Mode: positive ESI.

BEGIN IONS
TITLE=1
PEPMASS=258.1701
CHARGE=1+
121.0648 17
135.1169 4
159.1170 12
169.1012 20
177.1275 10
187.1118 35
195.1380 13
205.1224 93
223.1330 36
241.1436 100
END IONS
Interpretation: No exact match. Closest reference: Isolactarorufin, CC1(C)CC2C(C1)C(C)(O)C13CC1(COC3=O)C2O ([M+NH4]+ 284.1856), shifted by -26.0157 (-C2H2). Formula C13H20O4, [M+NH4]+. Reads as C2H2 fewer. Treat the relationship as a lead only. Elutes at 399 s.
Fragment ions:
- 121.0648 = C8H9O+
- 135.1169 = C10H15+
- 159.1170 = C12H15+ loss of CH9NO4
- 177.1275 = C12H17O+ loss of CH7NO3
- 187.1118 = C13H15O+ loss of H9NO3
- 195.1380 = C12H19O2+ loss of CH5NO2
- 205.1224 = C13H17O2+ loss of 2 H2O + NH3
- 223.1330 = C13H19O3+ loss of H2O + NH3
- 241.1436 = C13H21O4+ loss of NH3

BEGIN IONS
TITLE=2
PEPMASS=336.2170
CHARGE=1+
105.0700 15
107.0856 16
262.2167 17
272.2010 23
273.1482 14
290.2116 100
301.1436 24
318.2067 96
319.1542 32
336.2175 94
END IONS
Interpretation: Composition C19H30NO4+; not identified further. Elutes at 401 s.
Fragment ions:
- 105.0700 = C8H9+
- 107.0856 = C8H11+
- 262.2167 = C17H28NO+ loss of C2H2O3
- 272.2010 = C18H26NO+ loss of CH2O2 + H2O
- 273.1482 = C17H21O3+ loss of C2H9NO
- 290.2116 = C18H28NO2+ loss of CH2O2
- 318.2067 = C19H28NO3+ loss of H2O
- 336.2175 = precursor

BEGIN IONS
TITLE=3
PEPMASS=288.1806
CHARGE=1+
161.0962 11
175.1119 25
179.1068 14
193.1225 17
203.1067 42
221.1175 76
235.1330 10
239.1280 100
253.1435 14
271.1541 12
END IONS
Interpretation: Composition C14H26NO5+; not identified further. Elutes at 402 s.
Fragment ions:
- 161.0962 = C11H13O+
- 175.1119 = C12H15O+
- 179.1068 = C11H15O2+
- 193.1225 = C12H17O2+ loss of C2H9NO3
- 203.1067 = C13H15O2+ loss of CH11NO3
- 221.1175 = C13H17O3+ loss of CH9NO2
- 235.1330 = C14H19O3+ loss of 2 H2O + NH3
- 239.1280 = C13H19O4+ loss of CH7NO
- 253.1435 = C14H21O4+ loss of H2O + NH3
- 271.1541 = C14H23O5+ loss of NH3

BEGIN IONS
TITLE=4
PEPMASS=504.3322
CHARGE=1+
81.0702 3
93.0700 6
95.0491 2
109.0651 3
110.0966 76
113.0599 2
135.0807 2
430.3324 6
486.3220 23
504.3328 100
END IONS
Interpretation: Composition C29H46NO6+; not identified further. Elutes at 402 s.
Fragment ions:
- 81.0702 = C6H9+
- 93.0700 = C7H9+
- 110.0966 = C7H12N+
- 430.3324 = C27H44NO3+ loss of C2H2O3
- 486.3220 = C29H44NO5+ loss of H2O
- 504.3328 = precursor

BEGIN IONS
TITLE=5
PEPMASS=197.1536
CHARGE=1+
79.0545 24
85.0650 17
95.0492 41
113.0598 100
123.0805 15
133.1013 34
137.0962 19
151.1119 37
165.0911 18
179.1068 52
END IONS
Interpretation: Composition C12H21O2+; not identified further. Elutes at 403 s.
Fragment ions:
- 79.0545 = C6H7+
- 85.0650 = C5H9O+
- 95.0492 = C6H7O+
- 113.0598 = C6H9O2+ loss of C6H12
- 123.0805 = C8H11O+ loss of C4H10O
- 133.1013 = C10H13+ loss of C2H8O2
- 137.0962 = C9H13O+ loss of C3H8O
- 151.1119 = C10H15O+ loss of C2H6O

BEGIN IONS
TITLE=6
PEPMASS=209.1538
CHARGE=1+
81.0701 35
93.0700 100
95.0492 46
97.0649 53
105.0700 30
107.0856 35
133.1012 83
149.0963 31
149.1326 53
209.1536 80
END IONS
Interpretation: Composition C13H21O2+; not identified further. Elutes at 403 s.
Fragment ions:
- 81.0701 = C6H9+
- 93.0700 = C7H9+
- 95.0492 = C6H7O+
- 97.0649 = C6H9O+
- 105.0700 = C8H9+
- 107.0856 = C8H11+
- 133.1012 = C10H13+ loss of C3H8O2
- 149.0963 = C10H13O+ loss of C3H8O
- 149.1326 = C11H17+ loss of C2H4O2
- 209.1536 = precursor

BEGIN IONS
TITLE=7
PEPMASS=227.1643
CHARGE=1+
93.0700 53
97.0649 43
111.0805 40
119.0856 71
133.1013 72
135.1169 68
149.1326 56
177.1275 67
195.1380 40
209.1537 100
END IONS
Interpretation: Ion C13H23O3+, likely [M+H]+ of C13H22O3; structure open. Elutes at 405 s.
Fragment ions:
- 93.0700 = C7H9+
- 97.0649 = C6H9O+
- 111.0805 = C7H11O+
- 119.0856 = C9H11+
- 133.1013 = C10H13+ loss of C3H10O3
- 135.1169 = C10H15+ loss of C3H8O3
- 149.1326 = C11H17+ loss of C2H6O3
- 177.1275 = C12H17O+ loss of CH6O2
- 195.1380 = C12H19O2+ loss of CH4O
- 209.1537 = C13H21O2+ loss of H2O

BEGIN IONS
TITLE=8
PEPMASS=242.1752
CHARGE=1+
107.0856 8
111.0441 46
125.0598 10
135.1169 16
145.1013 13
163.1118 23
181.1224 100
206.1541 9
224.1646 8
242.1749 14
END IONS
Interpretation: Composition C13H24NO3+; not identified further. Elutes at 406 s.
Fragment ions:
- 107.0856 = C8H11+
- 111.0441 = C6H7O2+
- 125.0598 = C7H9O2+
- 135.1169 = C10H15+
- 145.1013 = C11H13+ loss of C2H11NO3
- 163.1118 = C11H15O+ loss of C2H9NO2
- 181.1224 = C11H17O2+ loss of C2H7NO
- 206.1541 = C13H20NO+ loss of 2 H2O
- 224.1646 = C13H22NO2+ loss of H2O
- 242.1749 = precursor

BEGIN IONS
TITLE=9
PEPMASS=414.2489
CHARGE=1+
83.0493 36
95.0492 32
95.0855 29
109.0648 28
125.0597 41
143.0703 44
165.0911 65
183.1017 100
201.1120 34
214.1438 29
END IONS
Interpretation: Composition C21H36NO7+; not identified further. Elutes at 407 s.
Fragment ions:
- 83.0493 = C5H7O+
- 95.0492 = C6H7O+
- 95.0855 = C7H11+
- 109.0648 = C7H9O+
- 125.0597 = C7H9O2+
- 143.0703 = C7H11O3+
- 165.0911 = C10H13O2+
- 183.1017 = C10H15O3+
- 201.1120 = C10H17O4+
- 214.1438 = C11H20NO3+

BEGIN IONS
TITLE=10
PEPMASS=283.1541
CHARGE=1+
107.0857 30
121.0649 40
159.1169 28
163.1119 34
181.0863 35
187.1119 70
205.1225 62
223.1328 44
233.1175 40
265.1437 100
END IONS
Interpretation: Composition C15H23O5+; not identified further. Elutes at 407 s.
Fragment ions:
- 107.0857 = C8H11+
- 121.0649 = C8H9O+
- 159.1169 = C12H15+
- 163.1119 = C11H15O+
- 181.0863 = C10H13O3+
- 187.1119 = C13H15O+ loss of C2H8O4
- 205.1225 = C13H17O2+ loss of C2H6O3
- 223.1328 = C13H19O3+ loss of C2H4O2
- 233.1175 = C14H17O3+ loss of CH6O2
- 265.1437 = C15H21O4+ loss of H2O

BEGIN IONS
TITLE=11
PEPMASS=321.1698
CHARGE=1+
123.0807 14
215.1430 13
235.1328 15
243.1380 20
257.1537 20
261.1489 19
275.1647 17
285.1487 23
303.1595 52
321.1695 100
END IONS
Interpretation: Ion C18H25O5+, likely [M+H]+ of C18H24O5; structure open. Elutes at 408 s.
Fragment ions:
- 123.0807 = C8H11O+
- 215.1430 = C15H19O+
- 235.1328 = C14H19O3+ loss of C4H6O2
- 243.1380 = C16H19O2+ loss of C2H6O3
- 257.1537 = C17H21O2+ loss of CH2O2 + H2O
- 261.1489 = C16H21O3+ loss of C2H4O2
- 275.1647 = C17H23O3+ loss of CH2O2
- 285.1487 = C18H21O3+ loss of 2 H2O
- 303.1595 = C18H23O4+ loss of H2O
- 321.1695 = precursor

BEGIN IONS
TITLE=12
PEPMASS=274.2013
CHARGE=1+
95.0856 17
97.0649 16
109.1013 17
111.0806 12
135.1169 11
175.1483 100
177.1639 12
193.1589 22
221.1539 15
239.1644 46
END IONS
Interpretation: Ion C14H28NO4+, likely [M+NH4]+ of C14H24O4; structure open. Elutes at 410 s.
Fragment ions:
- 95.0856 = C7H11+
- 97.0649 = C6H9O+
- 109.1013 = C8H13+
- 111.0806 = C7H11O+
- 135.1169 = C10H15+
- 175.1483 = C13H19+ loss of CH9NO4
- 177.1639 = C13H21+ loss of CH7NO4
- 193.1589 = C13H21O+ loss of CH7NO3
- 221.1539 = C14H21O2+ loss of 2 H2O + NH3
- 239.1644 = C14H23O3+ loss of H2O + NH3

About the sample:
Source given for the study: Ocean Environmental Samples
MS platform: Q Exactive
Method: Q Exactive LC-MS
Data set: 220420 PlumesBlooms EnvMetabOrbi
Accession: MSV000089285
